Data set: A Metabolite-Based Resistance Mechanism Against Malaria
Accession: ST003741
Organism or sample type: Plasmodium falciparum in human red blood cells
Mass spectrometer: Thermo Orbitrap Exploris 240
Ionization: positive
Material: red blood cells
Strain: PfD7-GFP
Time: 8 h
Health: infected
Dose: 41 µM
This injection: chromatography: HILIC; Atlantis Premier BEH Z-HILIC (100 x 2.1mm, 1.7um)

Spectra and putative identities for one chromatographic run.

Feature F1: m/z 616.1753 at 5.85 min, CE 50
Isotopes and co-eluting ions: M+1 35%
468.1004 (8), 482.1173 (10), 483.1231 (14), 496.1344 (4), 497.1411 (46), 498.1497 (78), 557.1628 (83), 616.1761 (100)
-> No confident match or formula.

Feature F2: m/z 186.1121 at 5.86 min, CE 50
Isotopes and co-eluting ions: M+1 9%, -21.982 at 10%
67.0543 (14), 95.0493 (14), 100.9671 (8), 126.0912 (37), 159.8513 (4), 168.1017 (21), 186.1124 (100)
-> Ion formula C9H16NO3+; adduct and structure open. (p = 1.00).
Assigned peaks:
  186.1124 = C9H16NO3+ (precursor)
  168.1017 = C9H14NO2+ (H2O lost)
  126.0912 = C7H12NO+ (C2H4O2 lost)
  95.0493 = C6H7O+ (C3H9NO2 lost)
  67.0543 = C5H7+

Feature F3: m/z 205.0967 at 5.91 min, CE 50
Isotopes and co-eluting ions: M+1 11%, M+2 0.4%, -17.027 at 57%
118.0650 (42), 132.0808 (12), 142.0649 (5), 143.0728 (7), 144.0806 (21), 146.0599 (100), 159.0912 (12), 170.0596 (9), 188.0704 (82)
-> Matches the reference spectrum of Tryptophan. Formula C11H12N2O2, ion [M+H]+, structure C(=O)(O)C(N)Cc1c[nH]c2ccccc12.
Assigned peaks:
  188.0704 = C11H10NO2+ (NH3 lost)
  170.0596 = C11H8NO+ (H2O + NH3 lost)
  159.0912 = C10H11N2+ tryptophan immonium
  146.0599 = C9H8NO+ (C2H5NO lost)
  144.0806 = C10H10N+ (CH3NO2 lost)
  142.0649 = C10H8N+ (CH5NO2 lost)
  132.0808 = C9H10N+ (C2H3NO2 lost)
  118.0650 = C8H8N+ (C3H5NO2 lost)

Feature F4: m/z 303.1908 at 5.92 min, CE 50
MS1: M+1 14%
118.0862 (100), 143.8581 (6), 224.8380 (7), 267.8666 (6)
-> Ion formula C14H27N2O5+; adduct and structure open. (p = 0.94).
Assigned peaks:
  118.0862 = C5H12NO2+

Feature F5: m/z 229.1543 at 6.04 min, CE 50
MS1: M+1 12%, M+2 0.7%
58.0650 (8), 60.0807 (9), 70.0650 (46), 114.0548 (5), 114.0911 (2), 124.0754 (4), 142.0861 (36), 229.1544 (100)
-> Ion formula C11H21N2O3+; adduct and structure open. (p = 0.99).
Assigned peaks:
  229.1544 = C11H21N2O3+ (precursor)
  142.0861 = C7H12NO2+ (C4H9NO lost)
  124.0754 = C7H10NO+
  114.0911 = C6H12NO+
  114.0548 = C5H8NO2+
  70.0650 = C4H8N+
  60.0807 = C3H10N+
  58.0650 = C3H8N+

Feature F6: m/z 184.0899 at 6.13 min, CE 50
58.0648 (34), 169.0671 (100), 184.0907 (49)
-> C8H14N3S+; most likely C8H13N3S as [M+H]+. No structure assigned. (p = 0.93).
Assigned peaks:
  184.0907 = C8H14N3S+ (precursor)
  169.0671 = C7H11N3S+•
  58.0648 = C3H8N+

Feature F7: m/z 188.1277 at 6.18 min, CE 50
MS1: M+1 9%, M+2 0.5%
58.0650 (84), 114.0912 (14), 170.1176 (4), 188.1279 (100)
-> Ion formula C9H18NO3+; adduct and structure open. (p = 0.99).
Assigned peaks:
  188.1279 = C9H18NO3+ (precursor)
  170.1176 = C9H16NO2+ (H2O lost)
  114.0912 = C6H12NO+ (C3H6O2 lost)
  58.0650 = C3H8N+

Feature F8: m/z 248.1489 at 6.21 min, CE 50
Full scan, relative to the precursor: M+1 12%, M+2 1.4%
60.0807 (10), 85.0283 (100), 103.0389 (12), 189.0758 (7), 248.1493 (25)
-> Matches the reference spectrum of CAR 4:0;O: C11H21NO5, ion [M+H]+.
Assigned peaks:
  248.1493 = C11H22NO5+ (precursor)
  189.0758 = C8H13O5+ (C3H9N lost)
  103.0389 = C4H7O3+
  85.0283 = C4H5O2+
  60.0807 = C3H10N+

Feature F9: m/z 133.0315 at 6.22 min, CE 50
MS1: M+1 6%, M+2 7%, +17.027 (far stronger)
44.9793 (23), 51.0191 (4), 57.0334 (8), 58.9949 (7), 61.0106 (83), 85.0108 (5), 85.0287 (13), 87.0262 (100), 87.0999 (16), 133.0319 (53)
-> Ion formula C5H9O2S+; adduct and structure open. (p = 1.00).
Assigned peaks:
  133.0319 = C5H9O2S+ (precursor)
  87.0262 = C4H7S+ (CH2O2 lost)
  85.0287 = C4H5O2+ (CH4S lost)
  85.0108 = C4H5S+ (CH4O2 lost)
  61.0106 = C2H5S+ (C3H4O2 lost)
  58.9949 = C2H3S+ (C3H6O2 lost)
  57.0334 = C3H5O+ (C2H4OS lost)
  44.9793 = CHS+ (C4H8O2 lost)

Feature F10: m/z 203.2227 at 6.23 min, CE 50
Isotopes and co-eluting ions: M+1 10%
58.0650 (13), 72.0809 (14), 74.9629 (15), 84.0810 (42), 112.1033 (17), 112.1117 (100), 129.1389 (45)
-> Putatively Spermine (C10H26N4, [M+H]+): C(N)CCNCCCCNCCCN. Class: Organic nitrogen compounds / Organonitrogen compounds.
Assigned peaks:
  129.1389 = C7H17N2+ (C3H10N2 lost)
  84.0810 = C5H10N+
  72.0809 = C4H10N+
  58.0650 = C3H8N+

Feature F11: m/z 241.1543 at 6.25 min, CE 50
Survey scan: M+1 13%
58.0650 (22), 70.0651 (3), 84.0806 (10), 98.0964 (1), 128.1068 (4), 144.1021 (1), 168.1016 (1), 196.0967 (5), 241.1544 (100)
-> Ion formula C12H21N2O3+; adduct and structure open. Class: Carboxylic acids and derivatives. (p = 1.00).
Assigned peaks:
  241.1544 = C12H21N2O3+ (precursor)
  196.0967 = C10H14NO3+ (C2H7N lost)
  168.1016 = C9H14NO2+ (C3H7NO lost)
  144.1021 = C7H14NO2+ (C5H7NO lost)
  128.1068 = C7H14NO+
  98.0964 = C6H12N+
  84.0806 = C5H10N+
  70.0651 = C4H8N+
  58.0650 = C3H8N+
Candidates, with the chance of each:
  N,N-dimethyl-prolyl-proline, C[N+]1(C)CCCC1C(=O)N1CCCC1C(=O)O as [M]+ 0.30
  CN(C)CCC=CC(=O)N1CCCC1C(=O)O as [M+H]+ (in silico) 0.03
  none of these 0.67

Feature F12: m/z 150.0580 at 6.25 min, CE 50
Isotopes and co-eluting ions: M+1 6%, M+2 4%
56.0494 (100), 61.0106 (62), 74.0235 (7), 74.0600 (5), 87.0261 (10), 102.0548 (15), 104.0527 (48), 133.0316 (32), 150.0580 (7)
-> Putatively Methionine (C5H11NO2S, [M+H]+): C(N)(CCSC)C(=O)O. Belongs to Carboxylic acids and derivatives.
Assigned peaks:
  150.0580 = C5H12NO2S+ (precursor)
  133.0316 = C5H9O2S+ (NH3 lost)
  104.0527 = C4H10NS+ (CH2O2 lost)
  102.0548 = C4H8NO2+ (CH4S lost)
  87.0261 = C4H7S+ (CH5NO2 lost)
  74.0600 = C3H8NO+ (C2H4OS lost)
  74.0235 = C2H4NO2+ (C3H8S lost)
  61.0106 = C2H5S+ (C3H7NO2 lost)
  56.0494 = C3H6N+ (C2H6O2S lost)
